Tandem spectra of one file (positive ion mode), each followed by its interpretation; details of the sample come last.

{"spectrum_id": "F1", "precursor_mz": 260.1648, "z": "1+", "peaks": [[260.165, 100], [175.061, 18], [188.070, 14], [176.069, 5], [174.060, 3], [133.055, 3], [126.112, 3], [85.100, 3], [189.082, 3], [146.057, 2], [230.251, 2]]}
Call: C16H22NO2+; most likely C16H21NO2 as [M+H]+. No structure assigned. Class: Quinolines and derivatives. Observed at 8.3 min.
Assigned peaks: 85.100 C6H13+ loss of C10H9NO2 | 175.061 C10H9NO2+• | 176.069 C10H10NO2+ loss of C6H12 | 188.070 C11H10NO2+ loss of C5H12 | 260.165 precursor
Chance of each structure for C16H21NO2 [M+H]+: 2-heptyl-3-hydroxy-4(1H)-Quinolone, CCCCCCCc1nc2ccccc2c(O)c1O: 0.40 | none of these: 0.60

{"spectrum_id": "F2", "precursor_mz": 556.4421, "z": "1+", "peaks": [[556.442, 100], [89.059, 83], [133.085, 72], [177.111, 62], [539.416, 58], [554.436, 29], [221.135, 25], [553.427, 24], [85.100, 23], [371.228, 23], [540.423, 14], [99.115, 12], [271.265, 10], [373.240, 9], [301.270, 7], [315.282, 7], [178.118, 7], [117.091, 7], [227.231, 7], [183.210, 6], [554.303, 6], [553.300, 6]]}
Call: C28H62NO9+; most likely C28H58O9 as [M+NH4]+. No structure assigned. Observed at 6.7 min.
Assigned peaks: 85.100 C6H13+ | 89.059 C4H9O2+ | 117.091 C6H13O2+ | 133.085 C6H13O3+ | 177.111 C8H17O4+ | 183.210 C13H27+ | 371.228 C16H35O9+ loss of C12H27N | 539.416 C28H59O9+ loss of NH3 | 556.442 precursor
Chance of each structure for C28H58O9 [M+NH4]+: Octaethylene glycol monododecyl ether, CCCCCCCCCCCCOCCOCCOCCOCCOCCOCCOCCOCCO: 0.47 | none of these: 0.53

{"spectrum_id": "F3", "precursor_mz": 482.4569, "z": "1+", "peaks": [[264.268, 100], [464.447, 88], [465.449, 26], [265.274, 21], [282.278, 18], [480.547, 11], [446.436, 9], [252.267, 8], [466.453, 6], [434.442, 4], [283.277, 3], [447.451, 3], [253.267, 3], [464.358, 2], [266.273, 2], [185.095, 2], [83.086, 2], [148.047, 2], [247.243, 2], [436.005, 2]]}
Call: Cer 18:1;O2/12:0, C30H59NO3, [M+H]+; ceramide by its class-specific fragments. Observed at 8.8 min.
Assigned peaks: 252.267 C17H34N+ | 264.268 C18H34N+ | 282.278 C18H36NO+ | 446.436 C30H56NO+ loss of 2 H2O | 464.447 C30H58NO2+ loss of H2O

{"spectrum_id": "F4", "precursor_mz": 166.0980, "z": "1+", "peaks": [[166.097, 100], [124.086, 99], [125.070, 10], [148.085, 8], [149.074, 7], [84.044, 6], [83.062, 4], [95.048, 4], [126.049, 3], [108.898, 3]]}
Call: C8H12N3O+; most likely C8H11N3O as [M+H]+. No structure assigned. Observed at 9.3 min.
Assigned peaks: 84.044 C4H6NO+ loss of C4H6N2 | 124.086 C6H10N3+ loss of C2H2O | 125.070 C6H9N2O+ loss of C2H3N | 166.097 precursor
Chance of each structure for C8H11N3O [M+H]+: N-(4,6-dimethylpyrimidin-2-yl)acetamide, CC(=O)Nc1nc(C)cc(C)n1: 0.05 | N-(2,5-dimethylpyrimidin-4-yl)acetamide, CC(=O)Nc1nc(C)ncc1C (in silico): 0.05 | none of these: 0.90

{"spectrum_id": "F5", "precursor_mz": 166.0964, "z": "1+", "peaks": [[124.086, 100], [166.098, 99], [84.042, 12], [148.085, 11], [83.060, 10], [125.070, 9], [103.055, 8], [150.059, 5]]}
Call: C8H12N3O+; most likely C8H11N3O as [M+H]+. No structure assigned. Class: Organonitrogen compounds. Observed at 8.8 min.
Assigned peaks: 83.060 C4H7N2+ loss of C4H5NO | 124.086 C6H10N3+ loss of C2H2O | 125.070 C6H9N2O+ loss of C2H3N | 166.098 precursor
Chance of each structure for C8H11N3O [M+H]+: N-(4,6-dimethylpyrimidin-2-yl)acetamide, CC(=O)Nc1nc(C)cc(C)n1: 0.05 | N-(2,5-dimethylpyrimidin-4-yl)acetamide, CC(=O)Nc1nc(C)ncc1C (in silico): 0.05 | none of these: 0.90

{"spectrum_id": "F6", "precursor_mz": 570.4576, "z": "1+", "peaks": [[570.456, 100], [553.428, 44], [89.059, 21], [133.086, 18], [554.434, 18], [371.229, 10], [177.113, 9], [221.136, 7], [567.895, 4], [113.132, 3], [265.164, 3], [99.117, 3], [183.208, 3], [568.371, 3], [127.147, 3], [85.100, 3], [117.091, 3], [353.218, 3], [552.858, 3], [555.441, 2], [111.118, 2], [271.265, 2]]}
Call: C29H64NO9+; most likely C29H60O9 as [M+NH4]+. No structure assigned. Class: Organooxygen compounds. Observed at 6.7 min.
Assigned peaks: 85.100 C6H13+ | 89.059 C4H9O2+ | 99.117 C7H15+ | 113.132 C8H17+ | 117.091 C6H13O2+ | 127.147 C9H19+ | 133.086 C6H13O3+ | 265.164 C12H25O6+ | 371.229 C16H35O9+ loss of C13H29N | 553.428 C29H61O9+ loss of NH3 | 570.456 precursor
Chance of each structure for C29H60O9 [M+NH4]+: CCCCCCCCCCCCCOCCOCCOCCOCCOCCOCCOCCOCCO: 0.33 | CC(C)CCCCCCCCCCOCCOCCOCCOCCOCCOCCOCCOCCO: 0.07 | none of these: 0.60

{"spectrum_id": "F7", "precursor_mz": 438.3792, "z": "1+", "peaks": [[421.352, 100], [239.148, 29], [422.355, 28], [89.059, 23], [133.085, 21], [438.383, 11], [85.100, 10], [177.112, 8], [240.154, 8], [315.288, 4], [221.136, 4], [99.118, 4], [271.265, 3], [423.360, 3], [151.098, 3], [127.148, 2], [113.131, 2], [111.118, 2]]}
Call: C23H52NO6+; most likely C23H48O6 as [M+NH4]+. No structure assigned. Observed at 6.7 min.
Assigned peaks: 239.148 C10H23O6+ loss of C13H29N | 421.352 C23H49O6+ loss of NH3
Chance of each structure for C23H48O6 [M+NH4]+: 2-[2-[2-[2-(2-tridecoxyethoxy)ethoxy]ethoxy]ethoxy]ethanol, CCCCCCCCCCCCCOCCOCCOCCOCCOCCO: 0.37 | CCCCCCCCCCC(C)COCCOCCOCCOCCOCCO (in silico): 0.03 | none of these: 0.60

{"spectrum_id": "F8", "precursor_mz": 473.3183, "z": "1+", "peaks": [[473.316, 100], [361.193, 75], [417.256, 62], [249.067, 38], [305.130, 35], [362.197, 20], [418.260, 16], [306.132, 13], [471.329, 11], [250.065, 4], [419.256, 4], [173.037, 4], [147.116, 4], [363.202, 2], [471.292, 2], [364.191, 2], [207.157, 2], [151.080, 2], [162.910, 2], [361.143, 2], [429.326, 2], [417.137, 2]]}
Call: C29H46O3P+; most likely C29H45O3P as [M+H]+. No structure assigned. Class: Benzene and substituted derivatives. Observed at 8.4 min.
Assigned peaks: 147.116 C11H15+ | 249.067 C13H14O3P+ | 305.130 C17H22O3P+ loss of C12H24 | 361.193 C21H30O3P+ loss of C8H16 | 417.256 C25H38O3P+ loss of C4H8 | 473.316 precursor
Chance of each structure for C29H45O3P [M+H]+: CC(C)(C)c1ccc(OP(C)(=O)Oc2ccc(C(C)(C)C)cc2C(C)(C)C)c(C(C)(C)C)c1: 0.25 | bis(2,4-ditert-butylphenyl) methyl phosphite, COP(Oc1ccc(C(C)(C)C)cc1C(C)(C)C)Oc1ccc(C(C)(C)C)cc1C(C)(C)C: 0.14 | Cc1cc(C(C)(C)C)c(OP(O)Oc2ccc(C(C)(C)C)cc2C(C)(C)C)c(C(C)(C)C)c1: 0.11 | none of these: 0.50

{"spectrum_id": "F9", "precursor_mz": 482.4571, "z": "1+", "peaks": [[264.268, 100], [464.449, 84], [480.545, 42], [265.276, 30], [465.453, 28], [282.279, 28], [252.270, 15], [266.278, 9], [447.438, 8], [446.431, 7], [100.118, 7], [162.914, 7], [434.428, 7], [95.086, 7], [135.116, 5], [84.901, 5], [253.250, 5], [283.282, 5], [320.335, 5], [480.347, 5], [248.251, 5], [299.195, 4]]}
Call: Fragments are those of a ceramide. Mass fits Cer 18:1;O2/12:0, C30H59NO3, as [M+H]+. Double-bond positions are not determined. Observed at 8.8 min.
Assigned peaks: 95.086 C7H11+ | 135.116 C10H15+ | 264.268 C18H34N+ | 282.279 C18H36NO+

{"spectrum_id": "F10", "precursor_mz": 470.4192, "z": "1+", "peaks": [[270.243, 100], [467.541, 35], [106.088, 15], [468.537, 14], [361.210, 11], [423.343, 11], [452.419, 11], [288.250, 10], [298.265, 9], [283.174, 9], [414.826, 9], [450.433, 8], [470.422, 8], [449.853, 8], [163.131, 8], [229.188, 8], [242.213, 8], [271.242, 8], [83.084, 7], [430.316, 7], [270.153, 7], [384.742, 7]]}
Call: Ion formula C28H56NO4+; adduct and structure open. Observed at 8.6 min.
Assigned peaks: 163.131 C8H19O3+ | 270.243 C16H32NO2+ | 470.422 precursor

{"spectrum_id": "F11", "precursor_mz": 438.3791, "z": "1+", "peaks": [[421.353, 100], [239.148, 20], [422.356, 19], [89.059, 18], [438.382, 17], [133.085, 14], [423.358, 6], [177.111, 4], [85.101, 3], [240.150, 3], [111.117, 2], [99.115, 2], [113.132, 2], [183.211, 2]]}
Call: C23H52NO6+; most likely C23H48O6 as [M+NH4]+. No structure assigned. Class: Organooxygen compounds. Observed at 6.7 min.
Assigned peaks: 239.148 C10H23O6+ loss of C13H29N | 421.353 C23H49O6+ loss of NH3 | 438.382 precursor
Chance of each structure for C23H48O6 [M+NH4]+: 2-[2-[2-[2-(2-tridecoxyethoxy)ethoxy]ethoxy]ethoxy]ethanol, CCCCCCCCCCCCCOCCOCCOCCOCCOCCO: 0.37 | CCCCCCCCCCC(C)COCCOCCOCCOCCOCCO (in silico): 0.03 | none of these: 0.60

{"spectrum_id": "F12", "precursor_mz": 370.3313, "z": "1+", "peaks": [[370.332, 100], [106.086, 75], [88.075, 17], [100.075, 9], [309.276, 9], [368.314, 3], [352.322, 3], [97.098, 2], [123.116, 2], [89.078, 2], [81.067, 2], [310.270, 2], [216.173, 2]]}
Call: Level 3: C22H43NO3 | [M+H]+ | FA 18:1 amide of diethanolamine or isomer. Double-bond position and branching are not determined. Observed at 6.9 min.
Assigned peaks: 88.075 C4H10NO+ | 106.086 C4H12NO2+ | 309.276 C20H37O2+ loss of C2H7NO | 370.332 precursor

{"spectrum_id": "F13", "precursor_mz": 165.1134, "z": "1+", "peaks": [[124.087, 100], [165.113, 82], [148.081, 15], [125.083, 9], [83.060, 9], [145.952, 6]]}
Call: Ion formula C8H13N4+; adduct and structure open. Observed at 9.9 min.
Assigned peaks: 83.060 C4H7N2+ loss of C4H6N2 | 124.087 C6H10N3+ loss of C2H3N | 165.113 precursor

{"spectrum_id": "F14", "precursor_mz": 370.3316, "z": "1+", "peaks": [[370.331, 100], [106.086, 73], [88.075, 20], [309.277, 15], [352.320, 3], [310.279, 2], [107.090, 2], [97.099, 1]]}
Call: Tentative: FA 18:1 amide of diethanolamine (C22H43NO3, [M+H]+). Observed at 6.9 min.
Assigned peaks: 88.075 C4H10NO+ | 106.086 C4H12NO2+ | 309.277 C20H37O2+ loss of C2H7NO | 352.320 C22H42NO2+ loss of H2O | 370.331 precursor

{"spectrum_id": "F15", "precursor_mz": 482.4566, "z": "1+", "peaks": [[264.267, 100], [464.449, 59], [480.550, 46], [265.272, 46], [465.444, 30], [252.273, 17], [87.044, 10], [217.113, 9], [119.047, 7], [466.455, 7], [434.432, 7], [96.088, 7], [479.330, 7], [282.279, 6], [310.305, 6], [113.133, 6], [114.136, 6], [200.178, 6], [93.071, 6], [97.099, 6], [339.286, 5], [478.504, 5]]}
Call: Level 3: Cer 18:1;O2/12:0 | C30H59NO3 | [M+H]+. Observed at 8.9 min.
Assigned peaks: 87.044 C4H7O2+ | 93.071 C7H9+ | 264.267 C18H34N+ | 282.279 C18H36NO+ | 434.432 C29H56NO+ loss of CH4O2

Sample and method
Source: Homo sapiens
Acquired on: maXis
Study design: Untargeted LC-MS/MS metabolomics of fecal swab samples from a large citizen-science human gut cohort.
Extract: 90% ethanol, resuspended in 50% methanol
Material: feces
Clinical group: unhealthy (not otherwise specified)
Project: AmericanGut3K dataset
Repository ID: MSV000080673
